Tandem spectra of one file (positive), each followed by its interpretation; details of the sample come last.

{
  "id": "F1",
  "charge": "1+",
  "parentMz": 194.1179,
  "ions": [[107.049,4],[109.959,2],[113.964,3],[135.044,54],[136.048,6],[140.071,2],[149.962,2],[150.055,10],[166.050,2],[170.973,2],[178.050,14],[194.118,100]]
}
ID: The ion is C11H16NO2+. tR 1.3 min.
Fragment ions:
  107.049 C7H7O+
  135.044 C8H7O2+
  150.055 C8H8NO2+
  194.118 precursor

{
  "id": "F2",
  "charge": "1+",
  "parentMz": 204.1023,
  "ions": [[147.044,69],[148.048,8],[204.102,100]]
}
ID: The ion is C12H14NO2+. tR 1.4 min.
Fragment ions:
  147.044 C9H7O2+
  204.102 precursor

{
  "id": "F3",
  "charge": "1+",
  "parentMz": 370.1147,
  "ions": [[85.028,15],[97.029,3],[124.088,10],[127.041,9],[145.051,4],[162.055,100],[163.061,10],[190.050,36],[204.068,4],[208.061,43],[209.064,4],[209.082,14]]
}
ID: Likely formula C16H19NO9 ([M+H]+, ion C16H20NO9+). tR 1.4 min.
Candidates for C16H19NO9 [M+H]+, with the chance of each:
  7-hydroxy-2-oxindole-3-acetic acid beta-glucoside, O=C(O)CC1C(=O)Nc2c(OC3OC(CO)C(O)C(O)C3O)cccc21 0.15
  other 0.85
Fragment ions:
  85.028 C4H5O2+
  162.055 C9H8NO2+
  190.050 C10H8NO3+
  208.061 C10H10NO4+
  209.082 C11H13O4+

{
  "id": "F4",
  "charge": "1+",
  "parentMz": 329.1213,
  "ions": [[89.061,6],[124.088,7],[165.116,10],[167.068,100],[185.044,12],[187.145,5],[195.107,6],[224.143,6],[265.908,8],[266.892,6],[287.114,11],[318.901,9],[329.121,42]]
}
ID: Likely formula C13H22O8 ([M+Na]+, ion C13H22NaO8+). tR 1.5 min.
Fragment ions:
  89.061 C4H9O2+
  167.068 C7H12NaO3+
  185.044 C8H9O5+
  329.121 precursor

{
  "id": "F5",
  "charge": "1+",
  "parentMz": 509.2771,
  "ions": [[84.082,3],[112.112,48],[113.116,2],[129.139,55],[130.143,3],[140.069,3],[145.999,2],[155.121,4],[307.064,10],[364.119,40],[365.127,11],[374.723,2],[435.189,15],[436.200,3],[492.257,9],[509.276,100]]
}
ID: Likely formula C28H36N4O5 ([M+H]+, ion C28H37N4O5+). tR 1.5 min.
Fragment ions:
  84.082 C5H10N+
  112.112 C7H14N+
  129.139 C7H17N2+
  364.119 C21H18NO5+
  365.127 C21H19NO5+•
  509.276 precursor

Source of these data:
Sample origin: Zea mays
Acquired on: Q-Exactive
Preparation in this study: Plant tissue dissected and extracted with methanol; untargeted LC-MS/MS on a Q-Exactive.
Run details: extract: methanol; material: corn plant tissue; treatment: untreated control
Data set: Corn-Bacillus Interaction V
